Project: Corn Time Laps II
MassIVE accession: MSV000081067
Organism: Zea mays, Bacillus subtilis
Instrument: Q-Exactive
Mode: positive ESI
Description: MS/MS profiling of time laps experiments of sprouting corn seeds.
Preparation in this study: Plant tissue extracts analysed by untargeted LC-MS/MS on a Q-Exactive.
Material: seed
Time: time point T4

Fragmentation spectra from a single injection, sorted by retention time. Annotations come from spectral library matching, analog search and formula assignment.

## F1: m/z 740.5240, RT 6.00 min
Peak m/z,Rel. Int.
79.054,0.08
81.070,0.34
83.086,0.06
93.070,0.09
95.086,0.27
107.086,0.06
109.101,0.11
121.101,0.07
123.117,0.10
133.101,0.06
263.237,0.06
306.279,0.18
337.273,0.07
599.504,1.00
PE 36:4, C41H74NO8P, [M+H]+; phosphatidylethanolamine by its class-specific fragments. Sum composition; the individual chains are not resolved.
Annotated peaks: 599.504 C39H67O4+; 337.273 C21H37O3+; 306.279 C20H36NO+; 263.237 C18H31O+; 133.101 C10H13+; 123.117 C9H15+; 121.101 C9H13+; 109.101 C8H13+; 107.086 C8H11+; 95.086 C7H11+; 93.070 C7H9+; 83.086 C6H11+; 81.070 C6H9+; 79.054 C6H7+

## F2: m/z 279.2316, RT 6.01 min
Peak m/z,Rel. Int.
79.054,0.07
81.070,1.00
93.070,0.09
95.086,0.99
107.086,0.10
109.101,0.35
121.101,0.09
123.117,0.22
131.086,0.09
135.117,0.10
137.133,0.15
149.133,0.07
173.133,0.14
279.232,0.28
C18H30O2, seen as [M+H]+: FA 18:3.
Annotated peaks: 279.232 C18H31O2+ (precursor); 149.133 C11H17+; 137.133 C10H17+; 135.117 C10H15+; 131.086 C10H11+; 123.117 C9H15+; 121.101 C9H13+; 109.101 C8H13+; 107.086 C8H11+; 95.086 C7H11+; 93.070 C7H9+; 81.070 C6H9+; 79.054 C6H7+

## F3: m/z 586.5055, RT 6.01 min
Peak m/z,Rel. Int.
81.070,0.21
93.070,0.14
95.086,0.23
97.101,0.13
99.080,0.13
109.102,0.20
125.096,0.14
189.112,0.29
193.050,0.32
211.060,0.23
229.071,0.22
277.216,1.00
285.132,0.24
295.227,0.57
Ion C34H68NO6+, likely [M+NH4]+ of C34H64O6; structure open. Confidence 0.93.
Annotated peaks: 295.227 C18H31O3+; 277.216 C18H29O2+; 189.112 C9H17O4+; 125.096 C8H13O+; 109.102 C8H13+; 99.080 C6H11O+; 97.101 C7H13+; 95.086 C7H11+; 93.070 C7H9+; 81.070 C6H9+

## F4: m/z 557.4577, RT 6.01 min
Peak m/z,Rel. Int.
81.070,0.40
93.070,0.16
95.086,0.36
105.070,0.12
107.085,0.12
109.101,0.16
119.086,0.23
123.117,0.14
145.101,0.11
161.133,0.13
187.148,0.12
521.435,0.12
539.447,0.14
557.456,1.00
Ion formula probably C36H61O4+. Confidence 0.70.
Annotated peaks: 557.456 C36H61O4+ (precursor); 539.447 C36H59O3+ loss of H2O; 521.435 C36H57O2+ loss of 2 H2O; 187.148 C14H19+; 161.133 C12H17+; 145.101 C11H13+; 123.117 C9H15+; 119.086 C9H11+; 109.101 C8H13+; 107.085 C8H11+; 105.070 C8H9+; 95.086 C7H11+; 93.070 C7H9+; 81.070 C6H9+

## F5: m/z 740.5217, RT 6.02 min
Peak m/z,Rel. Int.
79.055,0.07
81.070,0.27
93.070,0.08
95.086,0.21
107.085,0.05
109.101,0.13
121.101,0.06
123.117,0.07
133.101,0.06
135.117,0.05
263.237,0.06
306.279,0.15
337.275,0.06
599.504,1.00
[M+H]+ of PE 36:4, C41H74NO8P (rule-based lipid annotation).
Annotated peaks: 599.504 C39H67O4+; 337.275 C21H37O3+; 306.279 C20H36NO+; 263.237 C18H31O+; 135.117 C10H15+; 133.101 C10H13+; 123.117 C9H15+; 121.101 C9H13+; 109.101 C8H13+; 107.085 C8H11+; 95.086 C7H11+; 93.070 C7H9+; 81.070 C6H9+; 79.055 C6H7+

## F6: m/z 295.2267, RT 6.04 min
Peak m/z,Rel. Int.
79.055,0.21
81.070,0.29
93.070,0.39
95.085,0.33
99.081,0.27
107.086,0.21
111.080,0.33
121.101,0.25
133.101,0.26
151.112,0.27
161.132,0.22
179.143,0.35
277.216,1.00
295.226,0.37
The ion is C18H31O3+. Confidence 1.00.
Annotated peaks: 295.226 C18H31O3+ (precursor); 277.216 C18H29O2+ loss of H2O; 179.143 C12H19O+; 161.132 C12H17+; 151.112 C10H15O+; 133.101 C10H13+; 121.101 C9H13+; 111.080 C7H11O+; 107.086 C8H11+; 99.081 C6H11O+; 95.085 C7H11+; 93.070 C7H9+; 81.070 C6H9+; 79.055 C6H7+

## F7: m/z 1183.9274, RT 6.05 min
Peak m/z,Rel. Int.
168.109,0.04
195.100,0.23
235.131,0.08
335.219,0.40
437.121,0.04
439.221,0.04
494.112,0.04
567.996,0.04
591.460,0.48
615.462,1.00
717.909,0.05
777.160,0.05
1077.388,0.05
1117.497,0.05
Not annotated.

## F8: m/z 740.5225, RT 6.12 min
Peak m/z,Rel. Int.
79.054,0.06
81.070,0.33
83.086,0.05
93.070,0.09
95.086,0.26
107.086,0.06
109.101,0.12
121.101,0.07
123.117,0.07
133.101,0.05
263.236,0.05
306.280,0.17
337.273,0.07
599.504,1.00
[M+H]+ of PE 36:4, C41H74NO8P (rule-based lipid annotation).
Annotated peaks: 599.504 C39H67O4+; 337.273 C21H37O3+; 306.280 C20H36NO+; 263.236 C18H31O+; 133.101 C10H13+; 123.117 C9H15+; 121.101 C9H13+; 109.101 C8H13+; 107.086 C8H11+; 95.086 C7H11+; 93.070 C7H9+; 83.086 C6H11+; 81.070 C6H9+; 79.054 C6H7+

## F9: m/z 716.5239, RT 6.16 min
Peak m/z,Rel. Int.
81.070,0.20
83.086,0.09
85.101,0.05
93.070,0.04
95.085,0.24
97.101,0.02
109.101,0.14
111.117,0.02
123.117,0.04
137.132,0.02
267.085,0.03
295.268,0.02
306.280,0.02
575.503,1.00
phosphatidylethanolamine; PE 34:2; C39H74NO8P; [M+H]+.
Annotated peaks: 575.503 C37H67O4+; 109.101 C8H13+; 95.085 C7H11+; 85.101 C6H13+; 83.086 C6H11+; 81.070 C6H9+

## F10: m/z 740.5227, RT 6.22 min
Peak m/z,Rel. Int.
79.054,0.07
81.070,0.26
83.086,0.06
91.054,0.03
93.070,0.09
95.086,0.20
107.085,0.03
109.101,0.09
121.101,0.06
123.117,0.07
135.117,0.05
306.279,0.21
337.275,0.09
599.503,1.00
PE 36:4, C41H74NO8P, [M+H]+; phosphatidylethanolamine by its class-specific fragments.
Annotated peaks: 599.503 C39H67O4+; 337.275 C21H37O3+; 306.279 C20H36NO+; 135.117 C10H15+; 123.117 C9H15+; 121.101 C9H13+; 109.101 C8H13+; 95.086 C7H11+; 93.070 C7H9+; 83.086 C6H11+; 81.070 C6H9+; 79.054 C6H7+

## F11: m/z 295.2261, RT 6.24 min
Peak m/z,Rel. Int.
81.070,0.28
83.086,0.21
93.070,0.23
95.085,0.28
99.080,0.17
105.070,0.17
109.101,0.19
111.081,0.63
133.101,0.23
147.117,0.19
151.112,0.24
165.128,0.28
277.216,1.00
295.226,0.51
The ion is C18H31O3+. Confidence 1.00.
Annotated peaks: 295.226 C18H31O3+ (precursor); 277.216 C18H29O2+ loss of H2O; 165.128 C11H17O+; 151.112 C10H15O+; 147.117 C11H15+; 133.101 C10H13+; 111.081 C7H11O+; 109.101 C8H13+; 105.070 C8H9+; 99.080 C6H11O+; 95.085 C7H11+; 93.070 C7H9+; 83.086 C6H11+; 81.070 C6H9+

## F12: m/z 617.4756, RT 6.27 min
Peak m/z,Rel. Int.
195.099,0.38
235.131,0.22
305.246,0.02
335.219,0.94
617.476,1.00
The ion is C36H66NaO6+. Confidence 0.92.
Ranked candidates for C36H66O6 [M+Na]+: CCCCCCCCC=CCCCCCCCC(=O)OC1CC(=O)OC(CCCCC(C)CC(C)(O)CCC(C)O)C1 (in silico), p=0.07; something else, p=0.93
Annotated peaks: 617.476 C36H66NaO6+ (precursor); 335.219 C18H32NaO4+; 235.131 C12H20NaO3+; 195.099 C9H16NaO3+

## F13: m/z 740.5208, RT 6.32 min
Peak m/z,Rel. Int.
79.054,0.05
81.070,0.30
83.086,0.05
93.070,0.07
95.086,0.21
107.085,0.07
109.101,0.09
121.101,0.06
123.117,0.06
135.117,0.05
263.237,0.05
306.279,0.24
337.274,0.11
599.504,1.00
[M+H]+ of PE 36:4, C41H74NO8P (rule-based lipid annotation).
Annotated peaks: 599.504 C39H67O4+; 337.274 C21H37O3+; 306.279 C20H36NO+; 263.237 C18H31O+; 135.117 C10H15+; 123.117 C9H15+; 121.101 C9H13+; 109.101 C8H13+; 107.085 C8H11+; 95.086 C7H11+; 93.070 C7H9+; 83.086 C6H11+; 81.070 C6H9+; 79.054 C6H7+

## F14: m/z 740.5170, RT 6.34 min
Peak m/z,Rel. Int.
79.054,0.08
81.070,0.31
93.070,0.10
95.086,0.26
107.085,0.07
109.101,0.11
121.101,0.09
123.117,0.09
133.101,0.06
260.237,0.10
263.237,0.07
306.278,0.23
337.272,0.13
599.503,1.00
Ion C41H75NO8P+, likely [M+H]+ of C41H74NO8P; structure open. Likely class: Glycerophospholipids. Confidence 0.97.
Annotated peaks: 599.503 C39H67O4+; 337.272 C21H37O3+; 306.278 C20H36NO+; 263.237 C18H31O+; 260.237 C18H30N+; 133.101 C10H13+; 123.117 C9H15+; 121.101 C9H13+; 109.101 C8H13+; 107.085 C8H11+; 95.086 C7H11+; 93.070 C7H9+; 81.070 C6H9+; 79.054 C6H7+

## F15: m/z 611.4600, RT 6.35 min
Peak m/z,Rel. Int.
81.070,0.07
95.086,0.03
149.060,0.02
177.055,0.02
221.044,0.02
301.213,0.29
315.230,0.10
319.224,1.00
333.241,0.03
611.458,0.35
Not annotated.

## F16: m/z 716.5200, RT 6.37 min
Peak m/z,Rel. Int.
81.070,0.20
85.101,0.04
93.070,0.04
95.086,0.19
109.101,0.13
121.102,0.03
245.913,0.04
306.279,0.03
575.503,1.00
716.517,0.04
phosphatidylethanolamine; PE 34:2; C39H74NO8P; [M+H]+.
Annotated peaks: 716.517 C39H75NO8P+ (precursor); 575.503 C37H67O4+; 109.101 C8H13+; 95.086 C7H11+; 85.101 C6H13+; 81.070 C6H9+

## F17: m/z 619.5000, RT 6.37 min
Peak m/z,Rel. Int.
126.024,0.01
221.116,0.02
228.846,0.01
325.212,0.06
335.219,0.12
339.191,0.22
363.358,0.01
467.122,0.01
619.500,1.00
Not annotated.

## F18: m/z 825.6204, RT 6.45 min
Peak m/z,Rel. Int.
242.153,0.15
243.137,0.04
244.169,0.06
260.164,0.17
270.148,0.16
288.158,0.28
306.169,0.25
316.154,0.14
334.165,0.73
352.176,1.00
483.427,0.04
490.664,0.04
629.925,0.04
Not annotated.

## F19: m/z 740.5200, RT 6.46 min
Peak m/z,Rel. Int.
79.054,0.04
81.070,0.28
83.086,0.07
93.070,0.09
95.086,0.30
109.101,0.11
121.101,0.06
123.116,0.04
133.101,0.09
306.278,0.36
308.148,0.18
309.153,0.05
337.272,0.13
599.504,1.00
Lipid: PE 36:4 (C41H74NO8P, [M+H]+).
Annotated peaks: 599.504 C39H67O4+; 337.272 C21H37O3+; 308.148 C16H22NO5+; 306.278 C20H36NO+; 133.101 C10H13+; 121.101 C9H13+; 109.101 C8H13+; 95.086 C7H11+; 93.070 C7H9+; 83.086 C6H11+; 81.070 C6H9+; 79.054 C6H7+

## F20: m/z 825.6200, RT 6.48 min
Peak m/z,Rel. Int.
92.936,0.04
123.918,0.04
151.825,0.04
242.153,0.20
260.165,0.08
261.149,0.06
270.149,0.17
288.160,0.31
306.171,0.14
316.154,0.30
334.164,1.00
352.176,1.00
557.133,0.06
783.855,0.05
No annotation.

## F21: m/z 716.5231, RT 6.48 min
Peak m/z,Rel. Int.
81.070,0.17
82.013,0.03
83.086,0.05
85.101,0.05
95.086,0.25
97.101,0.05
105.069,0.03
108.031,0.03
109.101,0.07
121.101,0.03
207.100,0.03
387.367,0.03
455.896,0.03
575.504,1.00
Lipid: PE 34:2 (C39H74NO8P, [M+H]+).
Annotated peaks: 575.504 C37H67O4+; 109.101 C8H13+; 97.101 C7H13+; 95.086 C7H11+; 85.101 C6H13+; 83.086 C6H11+; 81.070 C6H9+

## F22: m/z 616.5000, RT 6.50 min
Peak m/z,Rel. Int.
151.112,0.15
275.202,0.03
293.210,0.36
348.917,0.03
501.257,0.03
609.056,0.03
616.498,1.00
Unassigned.

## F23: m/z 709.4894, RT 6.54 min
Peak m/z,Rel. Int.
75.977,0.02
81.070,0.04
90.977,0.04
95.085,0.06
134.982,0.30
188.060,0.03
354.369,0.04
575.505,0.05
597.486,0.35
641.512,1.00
Not annotated.

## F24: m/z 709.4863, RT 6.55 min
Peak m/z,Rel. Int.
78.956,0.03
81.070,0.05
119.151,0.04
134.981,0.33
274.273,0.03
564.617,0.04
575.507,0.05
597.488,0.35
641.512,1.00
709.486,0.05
Not annotated.

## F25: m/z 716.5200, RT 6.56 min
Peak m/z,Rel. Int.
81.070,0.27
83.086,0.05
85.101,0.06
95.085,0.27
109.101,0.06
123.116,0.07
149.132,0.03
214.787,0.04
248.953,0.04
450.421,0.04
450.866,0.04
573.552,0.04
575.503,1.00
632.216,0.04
[M+H]+ of PE 34:2, C39H74NO8P (rule-based lipid annotation). Only the total of carbons and double bonds is known.
Annotated peaks: 575.503 C37H67O4+; 123.116 C9H15+; 109.101 C8H13+; 95.085 C7H11+; 85.101 C6H13+; 83.086 C6H11+; 81.070 C6H9+

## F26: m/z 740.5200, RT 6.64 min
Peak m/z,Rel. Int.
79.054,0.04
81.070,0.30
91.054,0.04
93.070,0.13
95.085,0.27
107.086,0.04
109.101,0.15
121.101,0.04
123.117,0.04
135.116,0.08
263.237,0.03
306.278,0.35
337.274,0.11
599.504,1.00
phosphatidylethanolamine; PE 36:4; C41H74NO8P; [M+H]+.
Annotated peaks: 599.504 C39H67O4+; 337.274 C21H37O3+; 306.278 C20H36NO+; 135.116 C10H15+; 121.101 C9H13+; 109.101 C8H13+; 107.086 C8H11+; 95.085 C7H11+; 93.070 C7H9+; 81.070 C6H9+; 79.054 C6H7+

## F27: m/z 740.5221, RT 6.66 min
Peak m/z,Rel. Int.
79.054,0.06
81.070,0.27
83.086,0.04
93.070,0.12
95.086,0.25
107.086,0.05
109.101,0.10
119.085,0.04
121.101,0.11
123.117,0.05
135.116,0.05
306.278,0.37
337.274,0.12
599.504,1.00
[M+H]+ of PE 36:4, C41H74NO8P (rule-based lipid annotation).
Annotated peaks: 599.504 C39H67O4+; 337.274 C21H37O3+; 306.278 C20H36NO+; 135.116 C10H15+; 123.117 C9H15+; 121.101 C9H13+; 119.085 C9H11+; 109.101 C8H13+; 107.086 C8H11+; 95.086 C7H11+; 93.070 C7H9+; 83.086 C6H11+; 81.070 C6H9+; 79.054 C6H7+

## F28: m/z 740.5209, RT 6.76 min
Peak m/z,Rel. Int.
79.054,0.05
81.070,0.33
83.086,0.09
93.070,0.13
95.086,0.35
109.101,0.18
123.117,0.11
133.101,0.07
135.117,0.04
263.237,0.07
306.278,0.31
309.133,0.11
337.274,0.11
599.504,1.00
Level 3: PE 36:4 | C41H74NO8P | [M+H]+.
Annotated peaks: 599.504 C39H67O4+; 337.274 C21H37O3+; 306.278 C20H36NO+; 263.237 C18H31O+; 133.101 C10H13+; 123.117 C9H15+; 109.101 C8H13+; 95.086 C7H11+; 93.070 C7H9+; 83.086 C6H11+; 81.070 C6H9+; 79.054 C6H7+

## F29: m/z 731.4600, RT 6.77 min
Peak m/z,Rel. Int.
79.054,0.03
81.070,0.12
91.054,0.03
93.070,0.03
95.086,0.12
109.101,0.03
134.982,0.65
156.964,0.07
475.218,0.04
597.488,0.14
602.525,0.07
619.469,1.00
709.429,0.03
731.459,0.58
Ion C40H69NaO8P+, likely [M+Na]+ of C40H69O8P; structure open. Likely class: Glycerophospholipids. Confidence 0.92.
Ranked candidates for C40H69O8P [M+Na]+: CCC=CCC=CCC=CCCCCCCCC(=O)OC(COC(=O)CCCCCCCC=CCC=CCCCCC)COP(=O)(O)OC, p=0.30; CCC=CCC=CCC=CCCCCCCCCCC(=O)OC(COC(=O)CCCCCCCC=CCC=CCCC)COP(=O)(O)OC, p=0.07; something else, p=0.63
Annotated peaks: 731.459 C40H69NaO8P+ (precursor); 134.982 CH5NaO4P+; 95.086 C7H11+; 81.070 C6H9+

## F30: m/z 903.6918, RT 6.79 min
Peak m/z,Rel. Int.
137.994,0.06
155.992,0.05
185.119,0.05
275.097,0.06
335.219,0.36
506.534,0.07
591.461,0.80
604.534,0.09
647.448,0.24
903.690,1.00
No annotation.
